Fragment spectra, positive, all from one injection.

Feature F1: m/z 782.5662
strong (>30%): 146.9822 [C2H5NaO4P+] 599.5026 577.5208 [C37H69O4+]
medium (5-30%): 723.4957 [C39H73NaO8P+ loss of C3H9N] 184.0739 600.5070 782.5693 [C42H82NNaO8P+ (precursor)] 467.2548 [C23H41NaO6P+] 578.5247
weak (<5%): 265.2536 441.2391 239.2377 95.0855
-> Lipid PC 34:1 (C42H82NO8P, [M+Na]+); chains and positions are not fixed. Estimated probability 0.97. Eluted at 20.4 min.

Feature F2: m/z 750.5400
strong (>30%): 361.2744 [C23H37O3+] 390.2776
medium (5-30%): 387.2900 [C25H39O3+] 203.1798 [C15H23+] 292.3004 [C20H38N+] 119.0857 [C9H11+] 133.1015 [C10H13+] 269.2268 [C20H29+] 129.0549 [C6H9O3+] 121.1013 [C9H13+] 91.0542 [C7H7+] 95.0855 [C7H11+]
weak (<5%): 105.0698 [C8H9+] 131.0858 [C10H11+]
-> Composition C43H77NO7P+; not identified further. Estimated probability 1.00. Eluted at 20.5 min.

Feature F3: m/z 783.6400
strong (>30%): 184.0732 [C5H15NO4P+]
medium (5-30%): 723.5903 [C43H82NO5P+•] 724.5589 765.7091
weak (<5%): 599.6529 600.6293
-> [M+H]+ of SM 40:3;O2, C45H87N2O6P (rule-based lipid annotation). Eluted at 20.7 min.

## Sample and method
MS platform: LTQ Velos ETD
Run type: pooled QC
Method: LC-MS/MS lipidomics, positive mode
Title: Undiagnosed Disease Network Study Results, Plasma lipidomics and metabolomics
